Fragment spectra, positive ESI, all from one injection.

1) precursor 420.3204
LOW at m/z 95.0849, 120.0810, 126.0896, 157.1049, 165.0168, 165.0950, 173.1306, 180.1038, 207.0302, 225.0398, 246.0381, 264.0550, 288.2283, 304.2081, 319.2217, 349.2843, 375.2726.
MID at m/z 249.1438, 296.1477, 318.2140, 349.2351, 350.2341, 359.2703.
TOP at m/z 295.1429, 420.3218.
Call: No annotation. RT 4.8 min.

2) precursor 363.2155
MID at m/z 93.0689 [C7H9+], 95.0856 [C7H11+], 105.0691 [C8H9+], 121.0637 [C8H9O+], 131.0840 [C10H11+], 135.1152 [C10H15+], 171.1151 [C13H15+], 173.1347, 175.1137, 197.1358, 199.1096 [C14H15O+], 199.1483 [C15H19+], 217.1562 [C15H21O+], 227.1430 [C16H19O+], 261.1488 [C16H21O3+], 285.1855 [C19H25O2+], 303.1933 [C19H27O3+], 327.1896, 327.2299, 346.2061.
HIGH at m/z 81.0698 [C6H9+], 85.0642 [C5H9O+], 107.0845 [C8H11+], 121.0998 [C9H13+], 143.0849 [C11H11+], 145.0992 [C11H13+], 157.1000 [C12H13+], 159.1163 [C12H15+], 185.1317 [C14H17+], 203.1425 [C14H19O+], 245.1551 [C16H21O2+], 253.1972 [C19H25+], 264.1643, 345.2036 [C21H29O4+], 363.2143 [C21H31O5+ precursor].
TOP at m/z 263.1622 [C16H23O3+].
Call: C21H31O5+; most likely C21H30O5 as [M+H]+. No structure assigned. Confidence 0.75. RT 5.0 min.

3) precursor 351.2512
HIGH at m/z 93.0691 [C7H9+], 105.0696 [C8H9+], 109.0995 [C8H13+], 131.0856 [C10H11+], 157.1001 [C12H13+], 163.1475, 171.1162 [C13H15+], 183.1027, 185.1303, 187.1476 [C14H19+], 189.1632 [C14H21+], 193.1217 [C12H17O2+], 199.1462, 201.1628, 227.1777, 271.2030 [C19H27O+], 291.2316 [C19H31O2+], 333.2408 [C21H33O3+].
TOP at m/z 95.0848 [C7H11+], 107.0846 [C8H11+], 119.0849 [C9H11+], 121.1003 [C9H13+], 133.1005 [C10H13+], 135.1164 [C10H15+], 145.1004 [C11H13+], 147.1158 [C11H15+], 149.1325 [C11H17+], 159.1161 [C12H15+], 161.1322 [C12H17+], 173.1308 [C13H17+], 175.1475 [C13H19+], 229.1941, 255.2096, 273.2201 [C19H29O+], 289.2143, 315.2303 [C21H31O2+].
Call: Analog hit: 4-hydroxy-6-[2-(2-methyl-1,2,4a,5,6,7,8,8a-octahydronaphthalen-1-yl)ethyl]oxan-2-one | CC1C=CC2CCCCC2C1CCC1CC(O)CC(=O)O1 | [M+H]+ | delta +58.0419 | +C3H6O. That gives C21H34O4 ([M+H]+). The scaffold is a hypothesis. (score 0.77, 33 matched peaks). RT 5.3 min.

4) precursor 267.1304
MID at m/z 97.0268, 105.0691 [C8H9+], 107.0839, 123.0799 [C8H11O+], 133.1033, 152.0789, 157.0607.
TOP at m/z 151.0752 [C9H11O2+].
Call: C11H20N2NaO4+; most likely C11H20N2O4 as [M+Na]+. No structure assigned. Class: Carboxylic acids and derivatives. This ion alone may not settle the call. Confidence 0.91. RT 5.3 min.

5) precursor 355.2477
MID at m/z 81.0684 [C6H9+], 83.0498 [C5H7O+], 91.0537 [C7H7+], 93.0697 [C7H9+], 95.0834 [C7H11+], 105.0678 [C8H9+], 107.0847 [C8H11+], 109.0624, 109.1013 [C8H13+], 117.0695 [C9H9+], 119.0838 [C9H11+], 121.0998 [C9H13+], 123.0780, 131.0853 [C10H11+], 133.1008 [C10H13+], 135.1162 [C10H15+], 145.0980, 147.1155 [C11H15+], 149.1297, 153.0940, 158.1034, 159.1156 [C12H15+], 161.1304 [C12H17+], 163.1124 [C11H15O+], 171.1174 [C13H15+], 173.1352, 180.1029, 187.1509, 199.1475, 211.1459, 213.1637, 225.1640 [C17H21+], 247.1670.
HIGH at m/z 157.1004 [C12H13+], 353.2305.
TOP at m/z 355.2457 [C20H35O5+ precursor].
Call: C20H35O5+; most likely C20H34O5 as [M+H]+. No structure assigned. Confidence 0.82. RT 5.4 min.

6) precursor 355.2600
MID at m/z 81.0690 [C6H9+], 93.0696 [C7H9+], 123.1154 [C9H15+], 149.0961 [C10H13O+], 171.1170 [C13H15+], 181.1224 [C11H17O2+], 183.1174 [C14H15+], 187.1460 [C14H19+], 189.1640 [C14H21+], 193.1221 [C12H17O2+], 199.1460 [C15H19+], 207.1368 [C13H19O2+], 227.1769 [C17H23+], 247.1671 [C16H23O2+], 254.2012, 317.2448 [C21H33O2+], 337.2521 [C24H33O+].
HIGH at m/z 95.0850 [C7H11+], 105.0687 [C8H9+], 107.0831, 109.1008 [C8H13+], 119.0838 [C9H11+], 121.0999 [C9H13+], 131.0845 [C10H11+], 133.1006 [C10H13+], 145.0997 [C11H13+], 159.1162 [C12H15+], 161.1320 [C12H17+], 163.1479 [C12H19+], 173.1304 [C13H17+], 175.1465 [C13H19+], 213.1644 [C16H21+].
TOP at m/z 135.1155 [C10H15+], 147.1157 [C11H15+], 149.1319 [C11H17+], 355.2579 [C24H35O2+ precursor].
Call: The ion is C24H35O2+. Possibly formed in the source. Confidence 1.00. RT 5.5 min.

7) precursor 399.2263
LOW at m/z 83.0841, 107.0853, 109.0845, 119.0854, 166.0865 [C9H12NO2+], 199.1476, 215.1259, 233.1627, 273.1313, 276.1773, 294.1907, 397.2588, 399.2238 [C23H31N2O4+ precursor].
MID at m/z 126.0920 [C7H12NO+], 150.0907 [C9H12NO+], 167.0936, 169.1049, 180.1020 [C10H14NO2+], 275.1483, 275.1741 [C16H23N2O2+], 293.1846 [C16H25N2O3+], 339.2035 [C21H27N2O2+].
HIGH at m/z 107.0485 [C7H7O+], 108.0792 [C7H10N+], 214.1210 [C14H16NO+], 272.1271 [C16H18NO3+].
TOP at m/z 168.1014 [C9H14NO2+], 274.1428 [C16H20NO3+].
Call: C23H31N2O4+; most likely C23H30N2O4 as [M+H]+. No structure assigned. Confidence 0.94. RT 5.6 min.

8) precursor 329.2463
MID at m/z 91.0543 [C7H7+], 93.0696 [C7H9+], 109.0996 [C8H13+], 123.1179 [C9H15+], 162.1349, 165.0873, 171.1157 [C13H15+], 187.1484 [C14H19+], 199.1488 [C15H19+], 201.1655 [C15H21+], 205.1226 [C13H17O2+], 219.1352 [C14H19O2+], 238.2513, 247.1668 [C16H23O2+], 253.1936 [C19H25+], 256.2117, 283.2412 [C21H31+].
HIGH at m/z 81.0690 [C6H9+], 95.0846 [C7H11+], 105.0683 [C8H9+], 107.0840 [C8H11+], 121.1009 [C9H13+], 131.0851 [C10H11+], 133.1005 [C10H13+], 135.1168 [C10H15+], 149.1313 [C11H17+], 173.1309 [C13H17+], 175.1473 [C13H19+], 193.1224 [C12H17O2+], 329.2498 [C22H33O2+ precursor].
TOP at m/z 119.0852 [C9H11+], 145.1007 [C11H13+], 147.1155 [C11H15+], 159.1159 [C12H15+], 161.1319 [C12H17+], 255.2104 [C19H27+].
Call: The ion is C22H33O2+. Confidence 1.00. RT 5.6 min.

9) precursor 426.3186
LOW at m/z 93.0704 [C7H9+], 95.0845 [C7H11+], 107.0832, 109.1003 [C8H13+], 114.0908, 119.0844 [C9H11+], 133.0984, 135.1188, 145.1007 [C11H13+], 149.1321, 157.0957, 187.1471 [C14H19+], 193.1190, 197.1344, 199.1451 [C15H19+], 207.1371, 209.1300 [C16H17+], 227.1425 [C16H19O+], 227.1776 [C17H23+], 241.1938, 259.1653, 261.1834, 273.1859, 357.2705.
MID at m/z 131.0841 [C10H11+], 147.1154 [C11H15+], 159.1166 [C12H15+], 211.1462 [C16H19+], 213.1623 [C16H21+], 239.1793, 245.1533, 247.1663, 337.2529 [C24H33O+], 373.2723 [C24H37O3+].
HIGH at m/z 356.2663.
TOP at m/z 355.2604 [C24H35O2+].
Call: [M+NH4]+ of C24H40O5. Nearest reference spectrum cholic acid, CC(CCC(=O)O)C1CCC2C3C(O)CC4CC(O)CCC4(C)C3CC(O)C12C; the fit is partial, so an isomer is as likely. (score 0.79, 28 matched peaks). RT 5.9 min.

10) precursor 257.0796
LOW at m/z 151.0377 [C8H7O3+], 179.0334 [C9H7O4+ (piece *C1CC(=O)c2c(O)cc(O)cc2O1)], 215.0699 [C13H11O3+], 255.0654.
MID at m/z 103.0536 [C8H7+], 154.0204, 257.0796 [C15H13O4+ precursor].
HIGH at m/z 131.0477 [C9H7O+].
TOP at m/z 153.0171 [C7H5O4+].
Call: C15H12O4, seen as [M+H]+. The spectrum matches Pinocembrin, O=C1CC(c2ccccc2)Oc2cc(O)cc(O)c21 (MSI level 2). RT 5.9 min.

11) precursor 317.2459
LOW at m/z 79.0536 [C6H7+], 91.0541 [C7H7+], 123.1159 [C9H15+], 131.0864 [C10H11+], 143.0830, 150.1357, 163.1487 [C12H19+], 180.1022, 201.1613 [C15H21+].
MID at m/z 81.0691 [C6H9+], 93.0685 [C7H9+], 95.0849 [C7H11+], 105.0693 [C8H9+], 107.0850 [C8H11+], 109.1003 [C8H13+], 119.0844 [C9H11+], 121.1007 [C9H13+], 133.0993 [C10H13+], 135.1161 [C10H15+], 137.0945 [C9H13O+], 145.0998 [C11H13+], 147.1164 [C11H15+], 151.1102 [C10H15O+], 159.1168 [C12H15+], 171.1151 [C13H15+], 173.1323 [C13H17+], 175.1478 [C13H19+], 185.1300 [C14H17+], 187.1474 [C14H19+], 199.1483 [C15H19+], 225.1644, 281.2245 [C21H29+], 299.2351 [C21H31O+].
HIGH at m/z 149.1315 [C11H17+], 161.1320 [C12H17+].
TOP at m/z 317.2451 [C21H33O2+ precursor].
Call: C21H33O2+; most likely C21H32O2 as [M+H]+. No structure assigned. Confidence 0.71. RT 6.1 min.
Possible structures (probability): 5beta-pregnan-3,20-dione, CC(=O)C1CCC2C3CCC4CC(=O)CCC4(C)C3CCC12C as [M+H]+, p=0.30; pregn-20-yne-3,17-diol, (3alpha,5beta,17alpha)-, C#CC1(O)CCC2C3CCC4CC(O)CCC4(C)C3CCC21C as [M+H]+, p=0.06; CC(=O)C1(O)CCC2C3CCC4CC(O)CCC4(C)C3CCC21C as [M+H-H2O]+, p=0.04; other, p=0.60

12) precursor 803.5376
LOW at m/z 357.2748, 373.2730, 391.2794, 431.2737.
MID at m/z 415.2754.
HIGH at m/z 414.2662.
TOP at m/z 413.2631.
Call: The ion is C48H76NaO8+. Confidence 1.00. RT 6.3 min.

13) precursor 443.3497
HIGH at m/z 81.0673, 95.0850 [C7H11+], 105.0698 [C8H9+], 119.0856 [C9H11+], 137.0945 [C9H13O+], 137.1310 [C10H17+], 151.1075, 157.1006 [C12H13+], 163.1471 [C12H19+], 171.1147 [C13H15+], 173.1316 [C13H17+], 175.1454, 177.1639 [C13H21+], 185.1255, 189.1625 [C14H21+], 191.1055 [C12H15O2+], 199.1497 [C15H19+], 201.1617 [C15H21+], 203.1786 [C15H23+], 205.1574 [C14H21O+], 249.1836 [C16H25O2+], 253.1965 [C19H25+], 255.2112 [C19H27+], 425.3361 [C29H45O2+].
TOP at m/z 107.0840 [C8H11+], 109.1007 [C8H13+], 121.0998 [C9H13+], 133.1018 [C10H13+], 135.1162 [C10H15+], 145.1001 [C11H13+], 147.1157 [C11H15+], 149.1309 [C11H17+], 159.1171 [C12H15+], 161.1310 [C12H17+], 187.1478 [C14H19+], 231.1725 [C16H23O+].
Call: C29H47O3+; most likely C29H46O3 as [M+H]+. No structure assigned. Confidence 0.73. RT 6.4 min.

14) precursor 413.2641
LOW at m/z 105.0693 [C8H9+], 121.0978, 123.1169 [C9H15+], 149.1303, 173.1309, 185.1311, 187.1472, 213.1632, 215.1777, 303.2260 [C18H32NaO2+], 411.2488, 411.3104.
MID at m/z 107.0863 [C8H11+], 119.0870 [C9H11+], 133.0992, 135.1149, 145.0992, 147.1137, 159.1174 [C12H15+], 357.2738.
TOP at m/z 413.2636 [C24H38NaO4+ precursor].
Call: C24H38NaO4+; most likely C24H38O4 as [M+Na]+. No structure assigned. Confidence 0.99. RT 6.4 min.
Possible structures for C24H38O4 [M+Na]+ (probability): Apocholic acid, CC(CCC(=O)O)C1CCC2=C3CCC4CC(O)CCC4(C)C3CC(O)C21C, p=0.30; 7alpha-hydroxy-3-oxo-5beta-cholan-24-oate, CC(CCC(=O)O)C1CCC2C3C(O)CC4CC(=O)CCC4(C)C3CCC12C, p=0.23; 3beta,6beta-Dihydroxychol-4-en-24-oic Acid, CC(CCC(=O)O)C1CCC2C3CC(O)C4=CC(O)CCC4(C)C3CCC12C, p=0.13; 3beta,19-Dihydroxychol-5-en-24-oic Acid, CC(CCC(=O)O)C1CCC2C3CC=C4CC(O)CCC4(CO)C3CCC12C, p=0.05; CC(CCC(=O)O)C1CCC2C3C4OC4C4CC(O)CCC4(C)C3CCC12C, p=0.05; other, p=0.24

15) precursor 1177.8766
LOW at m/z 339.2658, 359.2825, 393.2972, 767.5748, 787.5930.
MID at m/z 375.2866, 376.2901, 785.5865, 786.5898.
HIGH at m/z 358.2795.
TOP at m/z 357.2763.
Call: Unassigned. RT 6.6 min.

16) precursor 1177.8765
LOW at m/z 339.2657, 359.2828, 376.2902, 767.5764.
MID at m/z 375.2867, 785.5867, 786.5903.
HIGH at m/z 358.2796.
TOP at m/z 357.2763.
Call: No confident match or formula. RT 6.6 min.

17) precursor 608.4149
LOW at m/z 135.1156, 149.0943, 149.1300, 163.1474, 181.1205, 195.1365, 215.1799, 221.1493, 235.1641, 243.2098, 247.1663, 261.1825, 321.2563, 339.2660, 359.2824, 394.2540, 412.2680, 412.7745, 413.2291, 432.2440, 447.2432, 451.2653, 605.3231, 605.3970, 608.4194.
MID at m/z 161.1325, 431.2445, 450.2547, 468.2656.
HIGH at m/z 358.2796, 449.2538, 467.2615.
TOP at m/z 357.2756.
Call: No annotation. RT 6.7 min.

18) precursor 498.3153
MID at m/z 161.1312 [C12H17+], 357.2746 [C24H37O2+], 397.2368 [C25H33O4+], 415.2479 [C25H35O5+], 434.2633, 452.2742 [C28H38NO4+], 495.3326.
HIGH at m/z 433.2603.
TOP at m/z 124.0375 [C6H6NO2+], 451.2672.
Call: C30H44NO5+; most likely C30H43NO5 as [M+H]+. No structure assigned. Confidence 0.94. RT 7.6 min.
Possible structures for C30H43NO5 [M+H]+ (probability): CC(CCC(=O)O)C1CCC2C3C(O)CC4CC(OC(=O)c5ccncc5)CCC4(C)C3CCC12C (in silico), p=0.10; CC(CCC(=O)O)C1CCC2C3C(O)CC4CC(OC(=O)c5cccnc5)CCC4(C)C3CCC12C (in silico), p=0.07; CC(CCC(=O)O)C1CCC2C3CCC4CC(OC(=O)c5ccncc5)CCC4(C)C3CC(O)C12C (in silico), p=0.04; other, p=0.79

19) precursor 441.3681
MID at m/z 111.0781, 137.1312 [C10H17+], 145.0992 [C11H13+], 157.1014 [C12H13+], 191.1773 [C14H23+], 207.1712 [C14H23O+], 255.2069 [C19H27+], 269.2245 [C20H29+], 441.3680 [C30H49O2+ precursor].
HIGH at m/z 107.0834 [C8H11+], 109.0997 [C8H13+], 119.0832 [C9H11+], 121.0990 [C9H13+], 123.1150 [C9H15+], 133.1000 [C10H13+], 147.1152 [C11H15+], 159.1152 [C12H15+], 173.1309 [C13H17+], 177.1620 [C13H21+], 187.1466 [C14H19+], 189.1629 [C14H21+], 201.1611 [C15H21+], 217.1928 [C16H25+], 219.1708, 221.1896 [C15H25O+], 247.2026 [C17H27O+], 423.3578 [C30H47O+].
TOP at m/z 95.0838 [C7H11+], 135.1144, 149.1307 [C11H17+], 161.1306 [C12H17+], 163.1467 [C12H19+], 175.1457 [C13H19+], 203.1773 [C15H23+], 215.1766 [C16H23+], 229.1938 [C17H25+].
Call: The ion is C30H49O2+. Confidence 1.00. RT 7.8 min.

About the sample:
Organism: Rattus norvegicus
MS platform: impact
Study design: Untargeted LC-MS/MS metabolomics of rat cecal contents arranged in a 96-deep-well plate, with blank wells interleaved between samples.
Sample: material: cecal content; method: C18 reversed-phase UHPLC, positive mode, Bruker maXis Impact
Accession: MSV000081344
